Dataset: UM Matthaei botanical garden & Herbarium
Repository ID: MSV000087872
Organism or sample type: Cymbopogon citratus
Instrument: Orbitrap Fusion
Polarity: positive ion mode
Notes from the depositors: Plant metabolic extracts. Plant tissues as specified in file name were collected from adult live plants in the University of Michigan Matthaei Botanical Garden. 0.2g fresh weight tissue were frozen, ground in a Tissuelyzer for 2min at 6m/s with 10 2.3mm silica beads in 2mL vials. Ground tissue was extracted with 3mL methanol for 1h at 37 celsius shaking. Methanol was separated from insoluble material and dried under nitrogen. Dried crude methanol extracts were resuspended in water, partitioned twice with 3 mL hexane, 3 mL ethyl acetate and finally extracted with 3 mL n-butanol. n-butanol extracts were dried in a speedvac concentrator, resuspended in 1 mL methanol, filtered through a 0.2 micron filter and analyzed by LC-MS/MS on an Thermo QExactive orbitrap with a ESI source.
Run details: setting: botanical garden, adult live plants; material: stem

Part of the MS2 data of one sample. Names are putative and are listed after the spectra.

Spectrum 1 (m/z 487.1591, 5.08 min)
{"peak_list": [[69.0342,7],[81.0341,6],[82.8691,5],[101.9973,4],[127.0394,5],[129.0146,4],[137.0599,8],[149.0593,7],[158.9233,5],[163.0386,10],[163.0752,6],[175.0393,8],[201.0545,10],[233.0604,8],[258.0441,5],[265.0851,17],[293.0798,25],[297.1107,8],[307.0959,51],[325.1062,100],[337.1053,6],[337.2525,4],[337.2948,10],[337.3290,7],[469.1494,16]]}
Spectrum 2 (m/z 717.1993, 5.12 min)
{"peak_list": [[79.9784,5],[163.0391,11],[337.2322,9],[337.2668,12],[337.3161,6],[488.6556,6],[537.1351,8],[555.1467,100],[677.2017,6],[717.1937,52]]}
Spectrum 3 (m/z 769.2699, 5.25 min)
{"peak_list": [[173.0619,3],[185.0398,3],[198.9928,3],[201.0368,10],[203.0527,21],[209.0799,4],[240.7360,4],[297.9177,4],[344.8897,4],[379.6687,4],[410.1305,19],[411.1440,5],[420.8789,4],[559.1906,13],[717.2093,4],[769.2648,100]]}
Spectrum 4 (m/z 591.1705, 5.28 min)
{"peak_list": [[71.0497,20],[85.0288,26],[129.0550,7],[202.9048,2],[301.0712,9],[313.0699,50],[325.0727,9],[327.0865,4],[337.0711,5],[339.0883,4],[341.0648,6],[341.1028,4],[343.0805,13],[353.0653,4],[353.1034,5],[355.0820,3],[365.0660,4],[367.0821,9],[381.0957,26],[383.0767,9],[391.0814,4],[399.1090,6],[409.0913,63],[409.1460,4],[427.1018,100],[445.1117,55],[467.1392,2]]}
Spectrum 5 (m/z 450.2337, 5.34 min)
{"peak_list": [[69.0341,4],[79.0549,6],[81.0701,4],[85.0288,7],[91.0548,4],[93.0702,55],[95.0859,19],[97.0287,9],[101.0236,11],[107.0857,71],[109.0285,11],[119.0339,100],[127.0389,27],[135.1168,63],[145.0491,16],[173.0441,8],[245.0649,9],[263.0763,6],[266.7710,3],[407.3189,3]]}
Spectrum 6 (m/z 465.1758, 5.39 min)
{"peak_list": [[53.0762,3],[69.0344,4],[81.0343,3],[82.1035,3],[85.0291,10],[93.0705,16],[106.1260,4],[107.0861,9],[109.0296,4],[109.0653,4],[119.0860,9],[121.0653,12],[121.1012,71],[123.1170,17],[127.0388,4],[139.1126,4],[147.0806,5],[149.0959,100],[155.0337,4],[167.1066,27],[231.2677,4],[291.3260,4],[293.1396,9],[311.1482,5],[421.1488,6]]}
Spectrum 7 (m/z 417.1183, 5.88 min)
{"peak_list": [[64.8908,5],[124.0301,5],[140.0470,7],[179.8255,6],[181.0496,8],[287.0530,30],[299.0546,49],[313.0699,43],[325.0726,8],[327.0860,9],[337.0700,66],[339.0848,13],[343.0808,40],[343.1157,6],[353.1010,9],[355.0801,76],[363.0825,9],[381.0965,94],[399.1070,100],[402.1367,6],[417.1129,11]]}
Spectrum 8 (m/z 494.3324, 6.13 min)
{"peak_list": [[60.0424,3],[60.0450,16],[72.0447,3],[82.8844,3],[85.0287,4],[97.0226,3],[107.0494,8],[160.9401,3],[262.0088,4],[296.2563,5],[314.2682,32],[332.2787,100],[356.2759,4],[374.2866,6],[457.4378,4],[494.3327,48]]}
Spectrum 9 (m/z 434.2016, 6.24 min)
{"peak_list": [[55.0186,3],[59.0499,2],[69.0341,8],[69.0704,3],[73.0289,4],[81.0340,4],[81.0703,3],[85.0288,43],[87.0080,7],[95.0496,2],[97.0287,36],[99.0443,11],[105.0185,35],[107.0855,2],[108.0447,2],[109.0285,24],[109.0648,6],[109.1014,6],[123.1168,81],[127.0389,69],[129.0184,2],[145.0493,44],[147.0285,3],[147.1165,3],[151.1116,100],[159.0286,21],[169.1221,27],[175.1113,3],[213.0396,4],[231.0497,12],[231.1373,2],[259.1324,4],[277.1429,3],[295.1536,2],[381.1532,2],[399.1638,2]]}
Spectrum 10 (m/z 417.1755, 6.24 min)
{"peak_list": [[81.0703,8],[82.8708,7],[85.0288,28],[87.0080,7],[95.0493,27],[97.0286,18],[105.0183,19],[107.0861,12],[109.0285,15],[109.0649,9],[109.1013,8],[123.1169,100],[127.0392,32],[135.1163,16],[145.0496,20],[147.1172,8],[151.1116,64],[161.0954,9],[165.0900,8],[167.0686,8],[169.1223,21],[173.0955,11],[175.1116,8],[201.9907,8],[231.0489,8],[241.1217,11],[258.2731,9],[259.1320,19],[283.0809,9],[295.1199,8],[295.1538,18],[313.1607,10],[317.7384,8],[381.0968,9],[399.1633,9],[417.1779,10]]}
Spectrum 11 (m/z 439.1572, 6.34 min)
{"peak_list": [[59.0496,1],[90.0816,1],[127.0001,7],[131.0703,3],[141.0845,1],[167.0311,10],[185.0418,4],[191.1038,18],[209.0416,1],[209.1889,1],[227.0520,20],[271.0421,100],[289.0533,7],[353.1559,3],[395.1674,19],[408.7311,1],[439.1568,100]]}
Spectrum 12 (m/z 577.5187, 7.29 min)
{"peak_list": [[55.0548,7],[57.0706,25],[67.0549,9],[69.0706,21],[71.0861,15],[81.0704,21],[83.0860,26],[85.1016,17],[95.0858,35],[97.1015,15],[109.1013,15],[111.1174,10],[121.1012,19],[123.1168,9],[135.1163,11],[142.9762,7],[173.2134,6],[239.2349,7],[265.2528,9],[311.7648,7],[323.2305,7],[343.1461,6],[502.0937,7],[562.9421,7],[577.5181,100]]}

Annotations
1 (487.1591): Composition C25H27O10+; not identified further.
2 (717.1993): Unknown.
3 (769.2699): No annotation.
4 (591.1705): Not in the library, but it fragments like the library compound (CC1OC(c2c(O)cc3oc(-c4ccc(O)cc4)cc(=O)c3c2O)C(OC2OC(C)C(O)C(O)C2O)C(O)C1=O) offset by +30.0106 = +CH2O. That gives C28H30O14 ([M+H]+). The scaffold is a hypothesis.
5 (450.2337): Likely formula C20H32O10 ([M+NH4]+, ion C20H36NO10+).
6 (465.1758): Composition C23H29O10+; not identified further.
7 (417.1183): Likely formula C21H20O9 ([M+H]+, ion C21H21O9+). Class: Flavonoids.
Candidates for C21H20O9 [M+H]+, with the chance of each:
- CC1OC(c2c(O)cc(O)c3c(=O)cc(-c4ccc(O)c(O)c4)oc23)CC(O)C1O: 13%
- CC1OC(c2c(O)cc3oc(-c4ccc(O)c(O)c4)cc(=O)c3c2O)CC(O)C1O: 4%
- other: 83%
8 (494.3324): Fragment formulas: 332.2787 C18H38NO4+, 314.2682 C18H36NO3+, 107.0494 C7H7O+, 60.0450 C2H6NO+. Likely formula C24H47NO9 ([M+H]+, ion C24H48NO9+).
9 (434.2016): Likely formula C19H28O10 ([M+NH4]+, ion C19H32NO10+).
10 (417.1755): Fragments: 151.1116 C10H15O+, 123.1169 C9H15+. Likely formula C19H28O10 ([M+H]+, ion C19H29O10+).
11 (439.1572): Likely formula C19H28O10 ([M+Na]+, ion C19H28NaO10+).
Candidates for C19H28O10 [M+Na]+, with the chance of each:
- CC(C)=CCCC(C)=CC(=O)OC1OC(COC(=O)CC(=O)O)C(O)C(O)C1O (in silico): 10%
- other: 90%
12 (577.5187): Composition C37H69O4+; not identified further. Class: Glycerolipids.
